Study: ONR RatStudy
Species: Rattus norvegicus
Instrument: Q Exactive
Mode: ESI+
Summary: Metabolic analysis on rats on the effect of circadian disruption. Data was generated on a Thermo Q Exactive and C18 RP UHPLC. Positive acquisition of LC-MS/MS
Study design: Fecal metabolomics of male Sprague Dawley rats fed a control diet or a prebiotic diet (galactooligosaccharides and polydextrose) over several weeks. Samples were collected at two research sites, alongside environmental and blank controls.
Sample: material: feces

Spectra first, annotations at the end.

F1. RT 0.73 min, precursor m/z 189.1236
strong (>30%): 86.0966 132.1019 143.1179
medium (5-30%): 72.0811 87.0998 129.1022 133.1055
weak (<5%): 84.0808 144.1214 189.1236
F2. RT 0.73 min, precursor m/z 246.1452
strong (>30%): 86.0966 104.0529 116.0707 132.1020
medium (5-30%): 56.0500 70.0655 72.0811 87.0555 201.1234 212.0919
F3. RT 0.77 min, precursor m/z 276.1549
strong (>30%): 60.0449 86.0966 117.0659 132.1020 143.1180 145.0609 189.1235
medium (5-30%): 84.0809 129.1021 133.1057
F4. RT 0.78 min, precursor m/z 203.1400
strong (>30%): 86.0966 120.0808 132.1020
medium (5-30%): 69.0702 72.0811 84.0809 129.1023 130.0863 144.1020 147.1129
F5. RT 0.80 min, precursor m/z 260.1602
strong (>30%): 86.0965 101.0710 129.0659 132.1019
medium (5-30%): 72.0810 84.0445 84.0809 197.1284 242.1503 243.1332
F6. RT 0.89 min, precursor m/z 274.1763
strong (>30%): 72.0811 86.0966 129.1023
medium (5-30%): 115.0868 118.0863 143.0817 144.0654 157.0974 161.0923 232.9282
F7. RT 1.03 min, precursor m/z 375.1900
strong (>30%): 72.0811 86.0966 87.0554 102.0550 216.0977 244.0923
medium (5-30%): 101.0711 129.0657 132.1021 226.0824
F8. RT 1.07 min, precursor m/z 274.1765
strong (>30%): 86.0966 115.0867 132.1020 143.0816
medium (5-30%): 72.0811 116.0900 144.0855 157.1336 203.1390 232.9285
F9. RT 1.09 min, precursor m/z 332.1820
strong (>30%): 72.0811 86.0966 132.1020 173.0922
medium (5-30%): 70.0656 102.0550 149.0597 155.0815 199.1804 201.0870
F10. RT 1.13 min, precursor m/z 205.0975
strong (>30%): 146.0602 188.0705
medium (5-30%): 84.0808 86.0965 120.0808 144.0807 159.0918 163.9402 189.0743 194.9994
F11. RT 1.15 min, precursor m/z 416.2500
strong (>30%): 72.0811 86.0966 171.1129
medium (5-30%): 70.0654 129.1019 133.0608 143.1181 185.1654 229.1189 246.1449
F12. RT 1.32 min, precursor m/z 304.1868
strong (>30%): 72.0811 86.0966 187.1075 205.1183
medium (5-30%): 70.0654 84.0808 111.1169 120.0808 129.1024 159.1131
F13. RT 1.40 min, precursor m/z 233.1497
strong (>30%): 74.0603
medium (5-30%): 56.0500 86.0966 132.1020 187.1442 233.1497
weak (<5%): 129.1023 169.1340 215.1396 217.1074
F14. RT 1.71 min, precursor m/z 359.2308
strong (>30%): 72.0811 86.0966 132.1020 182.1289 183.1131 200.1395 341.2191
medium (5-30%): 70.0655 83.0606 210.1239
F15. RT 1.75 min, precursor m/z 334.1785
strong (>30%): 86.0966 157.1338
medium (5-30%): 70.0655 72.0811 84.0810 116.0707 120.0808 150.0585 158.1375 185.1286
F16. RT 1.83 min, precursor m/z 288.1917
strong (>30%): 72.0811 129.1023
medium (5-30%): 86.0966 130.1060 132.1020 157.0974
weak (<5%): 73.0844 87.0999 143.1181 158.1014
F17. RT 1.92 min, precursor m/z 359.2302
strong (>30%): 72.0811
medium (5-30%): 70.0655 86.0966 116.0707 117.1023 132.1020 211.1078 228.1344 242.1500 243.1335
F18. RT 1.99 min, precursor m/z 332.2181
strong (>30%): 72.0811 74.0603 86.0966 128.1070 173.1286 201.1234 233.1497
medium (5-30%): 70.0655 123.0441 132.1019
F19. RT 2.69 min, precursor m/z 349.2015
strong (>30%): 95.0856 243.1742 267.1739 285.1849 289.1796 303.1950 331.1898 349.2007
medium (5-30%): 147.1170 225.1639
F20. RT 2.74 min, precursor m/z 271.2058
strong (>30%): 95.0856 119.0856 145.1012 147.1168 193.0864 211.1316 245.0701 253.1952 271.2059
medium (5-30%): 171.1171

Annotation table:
F1 (189.1236): Composition C8H17N2O3+; not identified further. Likely class: Carboxylic acids and derivatives.
Peaks:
- m/z 189.1236 C8H17N2O3+ (precursor)
- m/z 143.1179 C7H15N2O+ loss of CH2O2
- m/z 132.1019 C6H14NO2+ loss of C2H3NO
- m/z 129.1022 C6H13N2O+ loss of C2H4O2
- m/z 86.0966 C5H12N+
- m/z 72.0811 C4H10N+
F2 (246.1452): Likely formula C10H19N3O4 ([M+H]+, ion C10H20N3O4+). Likely class: Carboxylic acids and derivatives.
Peaks:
- m/z 201.1234 C9H17N2O3+ loss of CH3NO
- m/z 132.1020 C6H14NO2+
- m/z 116.0707 C5H10NO2+
- m/z 87.0555 C3H7N2O+
- m/z 86.0966 C5H12N+
- m/z 72.0811 C4H10N+
- m/z 70.0655 C4H8N+
- m/z 56.0500 C3H6N+
Chance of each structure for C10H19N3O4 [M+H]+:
- Gly-Gly-Ile, CCC(C)C(NC(=O)CNC(=O)CN)C(=O)O 0.11
- Gly-Gly-Leu, CC(C)CC(NC(=O)CNC(=O)CN)C(=O)O 0.07
- not listed 0.82
F3 (276.1549): Likely formula C11H21N3O5 ([M+H]+, ion C11H22N3O5+). Likely class: Carboxylic acids and derivatives.
Peaks:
- m/z 189.1235 C8H17N2O3+ loss of C3H5NO2
- m/z 145.0609 C5H9N2O3+
- m/z 143.1180 C7H15N2O+
- m/z 132.1020 C6H14NO2+
- m/z 129.1021 C6H13N2O+
- m/z 117.0659 C4H9N2O2+
- m/z 86.0966 C5H12N+
- m/z 84.0809 C5H10N+
- m/z 60.0449 C2H6NO+
Chance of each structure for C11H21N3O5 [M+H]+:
- Ser-Gly-Leu, CC(C)CC(NC(=O)CNC(=O)C(N)CO)C(=O)O 0.45
- Ser-Gly-Ile, CCC(C)C(NC(=O)CNC(=O)C(N)CO)C(=O)O 0.05
- not listed 0.50
F4 (203.1400): Likely formula C9H18N2O3 ([M+H]+, ion C9H19N2O3+).
Peaks:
- m/z 147.1129 C6H15N2O2+ loss of C3H4O
- m/z 144.1020 C7H14NO2+ loss of C2H5NO
- m/z 132.1020 C6H14NO2+ loss of C3H5NO
- m/z 130.0863 C6H12NO2+ loss of C3H7NO
- m/z 129.1023 C6H13N2O+ loss of C3H6O2
- m/z 120.0808 C8H10N+ loss of CH9NO3
- m/z 86.0966 C5H12N+
- m/z 84.0809 C5H10N+
- m/z 72.0811 C4H10N+
- m/z 69.0702 C5H9+
Chance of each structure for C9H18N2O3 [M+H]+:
- Ala-Ile, CCC(C)C(NC(=O)C(C)N)C(=O)O 0.13
- Ala-Leu, CC(C)CC(NC(=O)C(C)N)C(=O)O 0.04
- not listed 0.83
F5 (260.1602): Likely formula C11H21N3O4 ([M+H]+, ion C11H22N3O4+). Likely class: Carboxylic acids and derivatives.
Peaks:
- m/z 243.1332 C11H19N2O4+ loss of NH3
- m/z 242.1503 C11H20N3O3+ loss of H2O
- m/z 197.1284 C10H17N2O2+ loss of CH5NO2
- m/z 132.1019 C6H14NO2+
- m/z 129.0659 C5H9N2O2+
- m/z 101.0710 C4H9N2O+
- m/z 86.0965 C5H12N+
- m/z 84.0809 C5H10N+
- m/z 84.0445 C4H6NO+
- m/z 72.0810 C4H10N+
F6 (274.1763): Likely formula C12H23N3O4 ([M+H]+, ion C12H24N3O4+).
Peaks:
- m/z 161.0923 C6H13N2O3+
- m/z 157.0974 C7H13N2O2+
- m/z 144.0654 C6H10NO3+
- m/z 143.0817 C6H11N2O2+
- m/z 129.1023 C6H13N2O+
- m/z 118.0863 C5H12NO2+
- m/z 115.0868 C5H11N2O+
- m/z 86.0966 C5H12N+
- m/z 72.0811 C4H10N+
Chance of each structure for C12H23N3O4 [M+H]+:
- Gly-Val-Val, CC(C)C(NC(=O)C(NC(=O)CN)C(C)C)C(=O)O 0.06
- Ala-Ala-Ile, CCC(C)C(NC(=O)C(C)NC(=O)C(C)N)C(=O)O 0.04
- not listed 0.90
F7 (375.1900): Likely formula C15H26N4O7 ([M+H]+, ion C15H27N4O7+).
Peaks:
- m/z 244.0923 C9H14N3O5+
- m/z 226.0824 C9H12N3O4+
- m/z 216.0977 C8H14N3O4+
- m/z 132.1021 C6H14NO2+
- m/z 129.0657 C5H9N2O2+
- m/z 102.0550 C4H8NO2+
- m/z 101.0711 C4H9N2O+
- m/z 87.0554 C3H7N2O+
- m/z 86.0966 C5H12N+
- m/z 72.0811 C4H10N+
F8 (274.1765): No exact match. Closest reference: Ala-Ala-Ala, CC(N)C(=O)NC(C)C(=O)NC(C)C(=O)O ([M+H]+ 232.1292), shifted by +42.0470 (+C3H6). 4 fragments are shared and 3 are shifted. Formula C12H23N3O4, [M+H]+. The formula is firmer than the structure.
Peaks:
- m/z 203.1390 C9H19N2O3+ loss of C3H5NO
- m/z 157.1336 C8H17N2O+
- m/z 143.0816 C6H11N2O2+
- m/z 132.1020 C6H14NO2+
- m/z 115.0867 C5H11N2O+
F9 (332.1820): Likely formula C14H25N3O6 ([M+H]+, ion C14H26N3O6+).
Peaks:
- m/z 201.0870 C8H13N2O4+
- m/z 199.1804 C11H23N2O+
- m/z 173.0922 C7H13N2O3+
- m/z 155.0815 C7H11N2O2+
- m/z 149.0597 C9H9O2+
- m/z 132.1020 C6H14NO2+
- m/z 102.0550 C4H8NO2+
- m/z 86.0966 C5H12N+
- m/z 72.0811 C4H10N+
- m/z 70.0656 C4H8N+
F10 (205.0975): Likely formula C11H12N2O2 ([M+H]+, ion C11H13N2O2+).
Peaks:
- m/z 188.0705 C11H10NO2+ loss of NH3
- m/z 159.0918 C10H11N2+ loss of CH2O2
- m/z 146.0602 C9H8NO+ loss of C2H5NO
- m/z 144.0807 C10H10N+ loss of CH3NO2
- m/z 120.0808 C8H10N+ loss of C3H3NO2
- m/z 84.0808 C5H10N+
Chance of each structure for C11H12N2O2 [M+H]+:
- Tryptophan, NC(Cc1c[nH]c2ccccc12)C(=O)O 0.30
- 2-(1H-indol-3-ylmethylamino)acetic acid, O=C(O)CNCc1c[nH]c2ccccc12 0.21
- not listed 0.49
F11 (416.2500): Likely formula C18H33N5O6 ([M+H]+, ion C18H34N5O6+).
Peaks:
- m/z 246.1449 C10H20N3O4+
- m/z 229.1189 C10H17N2O4+
- m/z 185.1654 C10H21N2O+
- m/z 171.1129 C8H15N2O2+
- m/z 143.1181 C7H15N2O+
- m/z 133.0608 C4H9N2O3+
- m/z 129.1019 C6H13N2O+
- m/z 86.0966 C5H12N+
- m/z 72.0811 C4H10N+
- m/z 70.0654 C4H8N+
F12 (304.1868): Likely formula C13H25N3O5 ([M+H]+, ion C13H26N3O5+).
Peaks:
- m/z 205.1183 C8H17N2O4+ loss of C5H9NO
- m/z 187.1075 C8H15N2O3+
- m/z 159.1131 C7H15N2O2+
- m/z 129.1024 C6H13N2O+
- m/z 120.0808 C8H10N+
- m/z 111.1169 C8H15+
- m/z 86.0966 C5H12N+
- m/z 84.0808 C5H10N+
- m/z 72.0811 C4H10N+
- m/z 70.0654 C4H8N+
Chance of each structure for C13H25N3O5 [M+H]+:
- Val-Ser-Val, CC(C)C(N)C(=O)NC(CO)C(=O)NC(C(=O)O)C(C)C 0.24
- not listed 0.76
F13 (233.1497): Composition C10H21N2O4+; not identified further. Likely class: Carboxylic acids and derivatives.
Peaks:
- m/z 233.1497 C10H21N2O4+ (precursor)
- m/z 215.1396 C10H19N2O3+ loss of H2O
- m/z 187.1442 C9H19N2O2+ loss of CH2O2
- m/z 132.1020 C6H14NO2+
- m/z 86.0966 C5H12N+
- m/z 74.0603 C3H8NO+
- m/z 56.0500 C3H6N+
F14 (359.2308): Likely formula C16H30N4O5 ([M+H]+, ion C16H31N4O5+).
Peaks:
- m/z 341.2191 C16H29N4O4+ loss of H2O
- m/z 210.1239 C10H16N3O2+
- m/z 200.1395 C9H18N3O2+
- m/z 183.1131 C9H15N2O2+
- m/z 182.1289 C9H16N3O+
- m/z 132.1020 C6H14NO2+
- m/z 86.0966 C5H12N+
- m/z 83.0606 C4H7N2+
- m/z 72.0811 C4H10N+
- m/z 70.0655 C4H8N+
Chance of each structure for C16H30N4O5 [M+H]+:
- Gln-Val-Leu, CC(C)CC(NC(=O)C(NC(=O)C(N)CCC(N)=O)C(C)C)C(=O)O 0.16
- not listed 0.84
F15 (334.1785): Likely formula C14H27N3O4S ([M+H]+, ion C14H28N3O4S+).
Peaks:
- m/z 185.1286 C9H17N2O2+
- m/z 157.1338 C8H17N2O+
- m/z 150.0585 C5H12NO2S+
- m/z 120.0808 C8H10N+
- m/z 116.0707 C5H10NO2+
- m/z 86.0966 C5H12N+
- m/z 84.0810 C5H10N+
- m/z 72.0811 C4H10N+
- m/z 70.0655 C4H8N+
Chance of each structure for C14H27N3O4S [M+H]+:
- Ala-Ile-Met, CCC(C)C(NC(=O)C(C)N)C(=O)NC(CCSC)C(=O)O 0.30
- Ala-Leu-Met, CSCCC(NC(=O)C(CC(C)C)NC(=O)C(C)N)C(=O)O 0.08
- not listed 0.62
F16 (288.1917): Likely formula C13H25N3O4 ([M+H]+, ion C13H26N3O4+). Likely class: Carboxylic acids and derivatives.
Peaks:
- m/z 157.0974 C7H13N2O2+
- m/z 132.1020 C6H14NO2+
- m/z 129.1023 C6H13N2O+
- m/z 86.0966 C5H12N+
- m/z 72.0811 C4H10N+
Chance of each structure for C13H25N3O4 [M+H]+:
- Gly-Val-Leu, CC(C)CC(NC(=O)C(NC(=O)CN)C(C)C)C(=O)O 0.32
- Gly-Val-Ile, CCC(C)C(NC(=O)C(NC(=O)CN)C(C)C)C(=O)O 0.07
- not listed 0.61
F17 (359.2302): Likely formula C16H30N4O5 ([M+H]+, ion C16H31N4O5+).
Peaks:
- m/z 243.1335 C11H19N2O4+
- m/z 242.1500 C11H20N3O3+
- m/z 228.1344 C10H18N3O3+
- m/z 211.1078 C10H15N2O3+
- m/z 132.1020 C6H14NO2+
- m/z 117.1023 C5H13N2O+
- m/z 116.0707 C5H10NO2+
- m/z 86.0966 C5H12N+
- m/z 72.0811 C4H10N+
- m/z 70.0655 C4H8N+
F18 (332.2181): Likely formula C15H29N3O5 ([M+H]+, ion C15H30N3O5+). Likely class: Polypeptides.
Peaks:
- m/z 233.1497 C10H21N2O4+ loss of C5H9NO
- m/z 201.1234 C9H17N2O3+
- m/z 173.1286 C8H17N2O2+
- m/z 132.1019 C6H14NO2+
- m/z 128.1070 C7H14NO+
- m/z 123.0441 C7H7O2+
- m/z 86.0966 C5H12N+
- m/z 74.0603 C3H8NO+
- m/z 72.0811 C4H10N+
- m/z 70.0655 C4H8N+
Chance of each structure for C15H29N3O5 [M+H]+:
- Val-Thr-Leu, CC(C)CC(NC(=O)C(NC(=O)C(N)C(C)C)C(C)O)C(=O)O 0.13
- Val-Thr-Ile, CCC(C)C(NC(=O)C(NC(=O)C(N)C(C)C)C(C)O)C(=O)O 0.05
- not listed 0.82
F19 (349.2015): C20H29O5+ fits the precursor and fragments; [M+H]+ of C20H28O5. Structure not assigned.
Peaks:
- m/z 349.2007 C20H29O5+ (precursor)
- m/z 331.1898 C20H27O4+ loss of H2O
- m/z 303.1950 C19H27O3+ loss of CH2O2
- m/z 289.1796 C18H25O3+ loss of C2H4O2
- m/z 285.1849 C19H25O2+ loss of CH2O2 + H2O
- m/z 267.1739 C19H23O+ loss of CH6O4
- m/z 243.1742 C17H23O+
- m/z 225.1639 C17H21+
- m/z 147.1170 C11H15+
- m/z 95.0856 C7H11+
F20 (271.2058): Composition C19H27O+; not identified further.
Peaks:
- m/z 271.2059 C19H27O+ (precursor)
- m/z 253.1952 C19H25+ loss of H2O
- m/z 171.1171 C13H15+
- m/z 147.1168 C11H15+
- m/z 145.1012 C11H13+
- m/z 119.0856 C9H11+
- m/z 95.0856 C7H11+
Chance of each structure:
- Dehydroepiandrosterone, CC12CCC3C(CC=C4CC(O)CCC43C)C1CCC2=O as [M+H-H2O]+ 0.44
- CC12CCC3C(=CC=C4CCCCC43C)C1CCC2=O as [M+H]+ 0.16
- C=C1C(=CC=C2CCCC3(C)CCCC23)CC(O)CC1O as [M+H-H2O]+ 0.05
- CC12CCCC1C1CC=C3C=CCCC3(C)C1C(=O)C2 as [M+H]+ 0.05
- not listed 0.30
